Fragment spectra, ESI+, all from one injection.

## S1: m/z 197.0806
above 50% of base peak:
137.0595 [C8H9O2+]
10-50%:
91.0541 [C7H7+], 109.0646 [C7H9O+], 113.9636, 133.0282 [C8H5O2+], 151.0388 [C8H7O3+], 165.0542 [C9H9O3+]
below 10%:
79.0540 [C6H7+], 81.0696 [C6H9+], 95.0852 [C7H11+], 113.9404, 197.0808 [precursor]
Annotation: The ion is C10H13O4+. It comes off at 295 s.

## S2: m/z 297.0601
above 50% of base peak:
123.0438 [C7H7O2+]
10-50%:
123.0075, 141.0180 [C6H5O4+], 205.0497 [C11H9O4+], 205.9900, 210.9913, 233.0451 [C12H9O5+]
below 10%:
192.9808, 215.0335 [C12H7O4+], 229.0014, 281.0508
Annotation: The ion is C13H13O8+. It comes off at 269 s.

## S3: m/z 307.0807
above 50% of base peak:
139.0387 [C7H7O3+]
10-50%:
123.0440 [C7H7O2+], 213.0552 [C13H9O3+], 225.0537 [C14H9O3+], 229.0491 [C13H9O4+], 241.0484 [C14H9O4+], 243.0654 [C14H11O4+], 247.0600 [C13H11O5+], 259.0600 [C14H11O5+], 271.0607 [C15H11O5+]
below 10%:
161.0598 [C10H9O2+], 163.0390 [C9H7O3+], 173.0598 [C11H9O2+], 197.0584 [C13H9O2+], 215.0709 [C13H11O3+], 253.0494 [C15H9O4+]
Annotation: The ion is C15H15O7+. It comes off at 263 s.

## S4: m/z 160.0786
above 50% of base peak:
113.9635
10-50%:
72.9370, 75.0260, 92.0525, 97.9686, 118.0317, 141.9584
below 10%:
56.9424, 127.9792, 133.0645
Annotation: No confident match or formula. It comes off at 294 s.

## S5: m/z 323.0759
above 50% of base peak:
123.0438 [C7H7O2+]
10-50%:
139.0389 [C7H7O3+], 215.0701 [C13H11O3+], 225.0536 [C14H9O3+], 241.0492 [C14H9O4+], 259.0600 [C14H11O5+], 271.0612
below 10%:
120.9745, 135.0437 [C8H7O2+], 137.0239 [C7H5O3+], 149.0233 [C8H5O3+], 197.0595 [C13H9O2+], 223.8269, 234.0778, 247.0587 [C13H11O5+], 261.0764 [C14H13O5+], 273.0208, 304.1559
Annotation: Tentative composition C15H15O8+. It comes off at 263 s.
Candidates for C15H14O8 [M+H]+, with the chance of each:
O=C(O)CC1OC(=O)C=C1C1Oc2cc(O)cc(O)c2CC1O: 0.35
O=C1C=C(C2Oc3cc(O)cc(O)c3CC2O)CC(C(=O)O)O1: 0.08
Oc1cc(O)c(C2Oc3cc(O)cc(O)c3C(O)C2O)c(O)c1: 0.06
other: 0.51

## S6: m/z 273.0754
above 50% of base peak:
255.0647 [C15H11O4+]
10-50%:
227.0698 [C14H11O3+], 237.0542 [C15H9O3+], 245.0440 [C13H9O5+], 273.0749 [precursor]
below 10%:
225.0548 [C14H9O3+], 256.0684
Annotation: Ion C15H13O5+, likely [M+H]+ of C15H12O5; structure open. It comes off at 244 s.

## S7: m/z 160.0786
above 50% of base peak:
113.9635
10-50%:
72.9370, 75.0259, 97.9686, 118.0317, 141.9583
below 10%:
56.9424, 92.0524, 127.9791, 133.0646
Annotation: No annotation. It comes off at 305 s.

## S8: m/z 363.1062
above 50% of base peak:
181.0492 [C9H9O4+]
10-50%:
123.0438 [C7H7O2+], 193.0495 [C10H9O4+]
below 10%:
151.0390 [C8H7O3+], 167.0704 [C9H11O3+], 211.0599 [C10H11O5+]
Annotation: Tentative composition C18H19O8+. It comes off at 283 s.
Candidates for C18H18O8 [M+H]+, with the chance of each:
1,2-bis(4-hydroxy-3,5-dimethoxyphenyl)ethane-1,2-dione, COc1cc(C(=O)C(=O)c2cc(OC)c(O)c(OC)c2)cc(OC)c1O: 0.11
other: 0.89

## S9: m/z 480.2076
above 50% of base peak:
71.0490 [C4H7O+], 85.0283 [C4H5O2+], 155.0699 [C8H11O3+]
10-50%:
57.0336 [C3H5O+], 83.0491 [C5H7O+], 129.0545 [C6H9O3+]
below 10%:
65.0086, 75.0445 [C3H7O2+], 123.0440 [C7H7O2+], 181.1630
Annotation: Ion C20H34NO12+, likely [M+NH4]+ of C20H30O12; structure open. Class: Organooxygen compounds. It comes off at 278 s.
Candidates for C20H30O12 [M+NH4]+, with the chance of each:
COc1ccc(OC2OC(COC3OC(C)C(O)C(O)C3O)C(O)C(O)C2O)cc1OC: 0.11
COc1ccc(OC2OC(CO)C(O)C(O)C2OC2OC(C)C(O)C(O)C2O)cc1OC (in silico): 0.07
COc1ccc(OC2OC(COC3OC(C)C(O)C(O)C3O)C(O)C(O)C2O)c(OC)c1 (in silico): 0.03
other: 0.79

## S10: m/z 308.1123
above 50% of base peak:
123.0439 [C7H7O2+], 139.0387 [C7H7O3+], 225.0541 [C14H9O3+], 243.0640 [C14H11O4+]
10-50%:
155.0339 [C7H7O4+], 255.0652 [C15H11O4+], 273.0748 [C15H13O5+]
below 10%:
67.0535 [C5H7+], 147.0443 [C9H7O2+], 147.0658 [C6H11O4+], 192.7773, 202.2280, 218.8029, 219.7822, 226.0585, 229.0502 [C13H9O4+], 241.0513, 244.0676
Annotation: Ion C15H18NO6+, likely [M+NH4]+ of C15H14O6; structure open. It comes off at 248 s.

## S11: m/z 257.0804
above 50% of base peak:
137.0232 [C7H5O3+], 257.0804 [precursor]
10-50%:
147.0440 [C9H7O2+], 181.0856
below 10%:
79.9357, 101.9157, 123.0443 [C7H7O2+], 229.0858 [C14H13O3+], 239.0691 [C15H11O3+]
Annotation: Ion C15H13O4+, likely [M+H]+ of C15H12O4; structure open. It comes off at 243 s.
Candidates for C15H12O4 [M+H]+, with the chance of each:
isoliquiritigenin, O=C(C=Cc1ccc(O)cc1)c1ccc(O)cc1O: 0.20
Liquiritigenin, O=C1CC(c2ccc(O)cc2)Oc2cc(O)ccc21: 0.11
O=C1C(=C2C=CC(O)=CC2)COc2cc(O)ccc21: 0.08
2-Dehydro-O-desmethylangolensin, C=C(C(=O)c1ccc(O)cc1O)c1ccc(O)cc1: 0.04
other: 0.57

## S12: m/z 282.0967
above 50% of base peak:
123.0438 [C7H7O2+], 201.0543 [C12H9O3+], 219.0648 [C12H11O4+]
10-50%:
145.0646 [C10H9O+], 161.0595 [C10H9O2+], 163.0751 [C10H11O2+], 173.0595 [C11H9O2+], 189.0540 [C11H9O3+], 191.0698 [C11H11O3+], 203.0694 [C12H11O3+], 229.0489 [C13H9O4+], 247.0590 [C13H11O5+]
below 10%:
143.0494 [C10H7O+], 151.0288, 157.0646 [C11H9O+], 175.0752 [C11H11O2+], 177.0547 [C10H9O3+], 217.0494 [C12H9O4+]
Annotation: The ion is C13H16NO6+. It comes off at 271 s.

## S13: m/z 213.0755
above 50% of base peak:
167.0335 [C8H7O4+], 195.0652 [C10H11O4+]
10-50%:
81.0334 [C5H5O+], 84.9595, 109.0285 [C6H5O2+], 131.9290, 141.0544 [C7H9O3+], 151.0390 [C8H7O3+], 154.0623 [C8H10O3+•], 154.9670, 167.0707 [C9H11O3+]
below 10%:
73.0283 [C3H5O2+], 77.0384 [C6H5+], 107.0490 [C7H7O+], 113.9403, 113.9638, 125.0598 [C7H9O2+], 165.0551 [C9H9O3+]
Annotation: Ion C10H13O5+, likely [M+H]+ of C10H12O5; structure open. Class: Organooxygen compounds. It comes off at 278 s.

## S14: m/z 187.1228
above 50% of base peak:
170.0962 [C12H12N+]
10-50%:
101.9645, 144.0805 [C10H10N+], 158.0963 [C11H12N+]
below 10%:
113.9637, 119.9751, 171.0999, 187.1232 [precursor]
Annotation: Ion C12H15N2+, likely [M+H]+ of C12H14N2; structure open. It comes off at 260 s.

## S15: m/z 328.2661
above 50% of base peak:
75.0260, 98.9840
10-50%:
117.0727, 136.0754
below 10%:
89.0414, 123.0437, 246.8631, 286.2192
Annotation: No confident match or formula. It comes off at 265 s.

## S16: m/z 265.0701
above 50% of base peak:
123.0439 [C7H7O2+], 173.0594 [C11H9O2+], 201.0544 [C12H9O3+]
10-50%:
145.0645 [C10H9O+], 161.0599 [C10H9O2+], 163.0750 [C10H11O2+], 177.0905 [C11H13O2+], 189.0543 [C11H9O3+], 191.0699 [C11H11O3+], 219.0648 [C12H11O4+], 229.0497 [C13H9O4+]
below 10%:
109.0282 [C6H5O2+], 129.0697 [C10H9+], 137.0226 [C7H5O3+], 143.0490 [C10H7O+], 157.0646 [C11H9O+], 175.0750 [C11H11O2+], 177.0547 [C10H9O3+]
Annotation: The ion is C13H13O6+. It comes off at 272 s.

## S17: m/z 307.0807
above 50% of base peak:
139.0388 [C7H7O3+]
10-50%:
123.0439 [C7H7O2+], 163.0387 [C9H7O3+]
below 10%:
140.0428, 241.0489 [C14H9O4+], 243.0655 [C14H11O4+]
Annotation: The ion is C15H15O7+. It comes off at 305 s.

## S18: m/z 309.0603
above 50% of base peak:
123.0439 [C7H7O2+], 139.0387 [C7H7O3+], 217.0495 [C12H9O4+], 245.0443 [C13H9O5+]
10-50%:
189.0546 [C11H9O3+], 201.0541 [C12H9O3+], 224.9834, 229.0497 [C13H9O4+], 247.0609, 255.0646, 273.0756
below 10%:
63.9324, 83.9235, 137.0589 [C8H9O2+], 140.0423, 263.0549 [C13H11O6+]
Annotation: The ion is C14H13O8+. It comes off at 316 s.

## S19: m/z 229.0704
above 50% of base peak:
167.0701 [C9H11O3+]
10-50%:
133.0282 [C8H5O2+], 151.0388 [C8H7O3+], 169.0493 [C8H9O4+]
below 10%:
113.9635, 149.0595 [C9H9O2+], 168.0737, 170.0962
Annotation: Ion C10H13O6+, likely [M+H]+ of C10H12O6; structure open. It comes off at 242 s.
Candidates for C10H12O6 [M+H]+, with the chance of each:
3-(3,4-dihydroxy-5-methoxyphenyl)-3-hydroxypropanoic acid, COc1cc(C(O)CC(=O)O)cc(O)c1O: 0.19
methyl 2-hydroxy-3-(2,4,6-trihydroxyphenyl)propanoate, COC(=O)C(O)Cc1c(O)cc(O)cc1O: 0.05
other: 0.76

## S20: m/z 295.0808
above 50% of base peak:
123.0438 [C7H7O2+], 157.0492 [C7H9O4+]
10-50%:
115.0387 [C5H7O3+], 125.0234 [C6H5O3+], 129.0177 [C5H5O4+], 147.0438 [C9H7O2+], 161.0594 [C10H9O2+], 179.0705 [C10H11O3+], 207.0652 [C11H11O4+], 217.0492 [C12H9O4+], 231.0641 [C13H11O4+]
below 10%:
139.0391 [C7H7O3+], 143.0489 [C10H7O+], 165.0545 [C9H9O3+], 189.0546 [C11H9O3+], 209.9606, 259.0594 [C14H11O5+], 277.0696 [C14H13O6+]
Annotation: The ion is C14H15O7+. It comes off at 315 s.

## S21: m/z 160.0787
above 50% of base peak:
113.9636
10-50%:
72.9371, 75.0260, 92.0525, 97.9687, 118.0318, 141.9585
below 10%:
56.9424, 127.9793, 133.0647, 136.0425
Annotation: Unassigned. It comes off at 316 s.

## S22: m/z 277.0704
above 50% of base peak:
123.0438 [C7H7O2+], 157.0493 [C7H9O4+]
10-50%:
115.0387 [C5H7O3+], 129.0181 [C5H5O4+], 259.0594 [C14H11O5+], 277.0706 [precursor]
below 10%:
105.0181 [C3H5O4+], 125.0233 [C6H5O3+], 133.0495, 135.0439 [C8H7O2+], 139.0384 [C7H7O3+], 158.0528, 161.0591 [C10H9O2+], 167.0335 [C8H7O4+]
Annotation: Ion C14H13O6+, likely [M+H]+ of C14H12O6; structure open. It comes off at 324 s.

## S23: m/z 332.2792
above 50% of base peak:
332.2783 [precursor]
10-50%:
296.2573 [C18H34NO2+], 314.2683 [C18H36NO3+]
below 10%:
98.9838, 123.0437 [C7H7O2+], 149.0596, 151.0387, 167.0704, 278.2469 [C18H32NO+], 297.2623, 315.2720
Annotation: Ion C18H38NO4+, likely [M+H]+ of C18H37NO4; structure open. It comes off at 237 s.

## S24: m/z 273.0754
above 50% of base peak:
123.0438 [C7H7O2+]
10-50%:
147.0438 [C9H7O2+], 163.0387 [C9H7O3+], 227.0699 [C14H11O3+], 255.0652 [C15H11O4+], 273.0748 [precursor]
below 10%:
124.0475, 225.0552
Annotation: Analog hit: Melilitocarpan B | COc1ccc2c(c1O)OCC1c3ccc(O)cc3OC21 | [M+H]+ | delta -14.0157 | -CH2. 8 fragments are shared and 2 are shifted. Formula C15H12O5, [M+H]+. The formula is firmer than the structure. It comes off at 298 s.

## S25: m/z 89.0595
above 50% of base peak:
61.0285 [C2H5O2+]
10-50%:
56.9650, 72.0444
below 10%:
70.0650, 72.0807, 89.0594 [precursor]
Annotation: The ion is C4H9O2+. May be an in-source fragment. It comes off at 311 s.

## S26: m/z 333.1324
above 50% of base peak:
137.0596 [C8H9O2+], 167.0700 [C9H11O3+]
below 10%:
138.0629, 149.0595, 168.0736, 296.2586, 314.2673
Annotation: Level 3: related to the [M+H]+ ion of Epiafzelechin Trimethyl Ether, COc1ccc(C2Oc3cc(OC)cc(OC)c3CC2O)cc1, with +O (+15.9949 Da). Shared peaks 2, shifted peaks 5. That gives C18H20O6 ([M+H]+). The formula is firmer than the structure. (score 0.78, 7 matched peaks). It comes off at 275 s.

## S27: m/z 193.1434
above 50% of base peak:
59.0493 [C3H7O+]
10-50%:
133.0282
below 10%:
107.9596, 151.9493, 165.0542
Annotation: Ion C9H21O4+, likely [M+H]+ of C9H20O4; structure open. Class: Organooxygen compounds. It comes off at 246 s.
Candidates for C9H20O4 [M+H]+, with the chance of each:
2-[2-(2-hydroxypropoxy)propoxy]propan-1-ol, CC(O)COC(C)COC(C)CO: 0.26
3-[3-(3-hydroxypropoxy)propoxy]propan-1-ol, OCCCOCCCOCCCO: 0.03
other: 0.71

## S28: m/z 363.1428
above 50% of base peak:
167.0700 [C9H11O3+]
10-50%:
123.0437 [C7H7O2+], 193.0495 [C10H9O4+]
below 10%:
165.0547 [C9H9O3+], 195.0286 [C9H7O5+]
Annotation: Ion C19H23O7+, likely [M+H]+ of C19H22O7; structure open. It comes off at 320 s.

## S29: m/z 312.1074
above 50% of base peak:
91.0541 [C7H7+], 123.0438 [C7H7O2+], 259.0597 [C14H11O5+]
10-50%:
149.0231 [C8H5O3+], 277.0705 [C14H13O6+]
below 10%:
109.0283 [C6H5O2+], 125.0232 [C6H5O3+], 161.0594 [C10H9O2+], 189.0543 [C11H9O3+], 203.0702 [C12H11O3+], 207.0653 [C11H11O4+], 231.0646 [C13H11O4+], 233.0809 [C13H13O4+], 260.0630
Annotation: Ion C14H18NO7+, likely [M+NH4]+ of C14H14O7; structure open. It comes off at 315 s.

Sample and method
The study covers: Aspergillaceae sp., Meruliaceae sp.
Instrument: Q Exactive Plus
Preparation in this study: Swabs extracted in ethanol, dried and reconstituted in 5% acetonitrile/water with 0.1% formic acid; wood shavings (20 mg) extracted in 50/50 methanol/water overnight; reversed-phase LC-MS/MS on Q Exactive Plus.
Extract: 50/50 methanol/water
Material: unwetted wood shavings
Data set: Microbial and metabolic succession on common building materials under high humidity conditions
Keywords: metabolomics, built environment, wood
